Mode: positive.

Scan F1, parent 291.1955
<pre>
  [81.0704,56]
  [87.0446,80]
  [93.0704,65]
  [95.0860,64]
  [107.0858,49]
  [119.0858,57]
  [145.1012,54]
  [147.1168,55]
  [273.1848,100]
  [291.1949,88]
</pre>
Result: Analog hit: FA 18:2;O3 | [M+H-2H2O]+ | delta -2.0157 | -H2. (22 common, 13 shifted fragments) That gives C18H27O3+. The scaffold is a hypothesis. Observed at 345 s.
Fragment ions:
- 291.1949 = C18H27O3+ precursor
- 273.1848 = C18H25O2+ (loss of H2O)
- 147.1168 = C11H15+
- 145.1012 = C11H13+
- 119.0858 = C9H11+
- 107.0858 = C8H11+
- 95.0860 = C7H11+
- 93.0704 = C7H9+
- 81.0704 = C6H9+

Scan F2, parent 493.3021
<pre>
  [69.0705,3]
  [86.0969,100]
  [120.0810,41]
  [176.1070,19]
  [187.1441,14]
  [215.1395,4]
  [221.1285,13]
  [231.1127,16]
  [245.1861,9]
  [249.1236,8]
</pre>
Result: Ion formula C25H41N4O6+; adduct and structure open. Class: Polypeptides. Estimated probability 0.98. Observed at 350 s.
Fragment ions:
- 249.1236 = C13H17N2O3+
- 245.1861 = C12H25N2O3+
- 231.1127 = C13H15N2O2+
- 221.1285 = C12H17N2O2+
- 215.1395 = C10H19N2O3+
- 187.1441 = C9H19N2O2+
- 176.1070 = C11H14NO+
- 120.0810 = C8H10N+
- 86.0969 = C5H12N+

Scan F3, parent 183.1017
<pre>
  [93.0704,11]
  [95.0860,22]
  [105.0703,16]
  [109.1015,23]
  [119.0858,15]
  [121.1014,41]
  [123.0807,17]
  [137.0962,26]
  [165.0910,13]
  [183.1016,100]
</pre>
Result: Ion formula C10H15O3+; adduct and structure open. Estimated probability 1.00. Observed at 345 s.
Fragment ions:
- 183.1016 = C10H15O3+ precursor
- 165.0910 = C10H13O2+ (loss of H2O)
- 137.0962 = C9H13O+ (loss of CH2O2)
- 123.0807 = C8H11O+ (loss of C2H4O2)
- 121.1014 = C9H13+ (loss of CH2O3)
- 119.0858 = C9H11+ (loss of CH2O2 + H2O)
- 109.1015 = C8H13+ (loss of C2H2O3)
- 105.0703 = C8H9+ (loss of C2H6O3)
- 95.0860 = C7H11+ (loss of C3H4O3)
- 93.0704 = C7H9+ (loss of C3H6O3)

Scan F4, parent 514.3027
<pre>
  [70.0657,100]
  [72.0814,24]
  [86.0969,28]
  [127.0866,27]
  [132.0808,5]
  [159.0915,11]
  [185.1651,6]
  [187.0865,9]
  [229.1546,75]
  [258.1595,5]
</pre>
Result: Likely formula C27H39N5O5 ([M+H]+, ion C27H40N5O5+). Estimated probability 0.98. Observed at 348 s.
Fragment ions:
- 229.1546 = C11H21N2O3+
- 187.0865 = C11H11N2O+
- 185.1651 = C10H21N2O+
- 159.0915 = C10H11N2+
- 132.0808 = C9H10N+
- 127.0866 = C6H11N2O+
- 86.0969 = C5H12N+
- 72.0814 = C4H10N+
- 70.0657 = C4H8N+

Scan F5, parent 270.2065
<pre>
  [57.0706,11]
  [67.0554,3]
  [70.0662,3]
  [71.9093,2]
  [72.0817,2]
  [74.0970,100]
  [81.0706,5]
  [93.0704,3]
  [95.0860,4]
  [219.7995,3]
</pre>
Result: Ion formula C15H28NO3+; adduct and structure open. Estimated probability 0.99. Observed at 343 s.
Fragment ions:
- 81.0706 = C6H9+
- 74.0970 = C4H12N+
- 57.0706 = C4H9+

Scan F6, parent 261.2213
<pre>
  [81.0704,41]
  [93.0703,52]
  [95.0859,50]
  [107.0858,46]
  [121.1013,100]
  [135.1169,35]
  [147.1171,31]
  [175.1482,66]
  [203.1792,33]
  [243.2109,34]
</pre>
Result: The ion is best explained as C18H29O+. Observed at 349 s.
Fragment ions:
- 243.2109 = C18H27+ (loss of H2O)
- 203.1792 = C15H23+ (loss of C3H6O)
- 175.1482 = C13H19+ (loss of C5H10O)
- 147.1171 = C11H15+
- 135.1169 = C10H15+
- 121.1013 = C9H13+
- 107.0858 = C8H11+
- 95.0859 = C7H11+
- 93.0703 = C7H9+
- 81.0704 = C6H9+

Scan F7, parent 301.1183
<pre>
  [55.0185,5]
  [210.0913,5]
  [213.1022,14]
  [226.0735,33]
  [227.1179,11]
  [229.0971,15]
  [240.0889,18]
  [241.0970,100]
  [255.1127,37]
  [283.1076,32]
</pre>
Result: Likely formula C16H16N2O4 ([M+H]+, ion C16H17N2O4+). Estimated probability 0.91. Observed at 346 s.
Ranked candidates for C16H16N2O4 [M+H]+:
- C=CC1=C(C)C(=CC2=NC(=O)C(CCC(=O)O)=C2C)NC1=O (0.14)
- not listed (0.86)
Fragment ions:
- 283.1076 = C16H15N2O3+ (loss of H2O)
- 255.1127 = C15H15N2O2+ (loss of CH2O2)
- 241.0970 = C14H13N2O2+ (loss of C2H4O2)
- 229.0971 = C13H13N2O2+ (loss of C3H4O2)
- 227.1179 = C14H15N2O+ (loss of C2H2O3)
- 226.0735 = C13H10N2O2+•
- 213.1022 = C13H13N2O+ (loss of C3H4O3)
- 210.0913 = C14H12NO+ (loss of C2H5NO3)
- 55.0185 = C3H3O+

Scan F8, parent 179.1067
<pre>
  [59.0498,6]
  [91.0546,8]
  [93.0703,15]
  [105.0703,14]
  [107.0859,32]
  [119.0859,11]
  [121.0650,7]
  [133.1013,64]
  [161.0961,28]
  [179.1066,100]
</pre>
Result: Ion formula C11H15O2+; adduct and structure open. Estimated probability 1.00. Observed at 342 s.
Fragment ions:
- 179.1066 = C11H15O2+ precursor
- 161.0961 = C11H13O+ (loss of H2O)
- 133.1013 = C10H13+ (loss of CH2O2)
- 121.0650 = C8H9O+ (loss of C3H6O)
- 119.0859 = C9H11+ (loss of C2H4O2)
- 107.0859 = C8H11+ (loss of C3H4O2)
- 105.0703 = C8H9+ (loss of C3H6O2)
- 93.0703 = C7H9+ (loss of C4H6O2)
- 91.0546 = C7H7+ (loss of C4H8O2)
- 59.0498 = C3H7O+

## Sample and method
Source: Chlorogloeopsis fritschii PCC 6912
MS platform: Q Exactive HF
Sample: material: culture supernatant; setting: shaking flask culture; extract: solid phase extraction
Title: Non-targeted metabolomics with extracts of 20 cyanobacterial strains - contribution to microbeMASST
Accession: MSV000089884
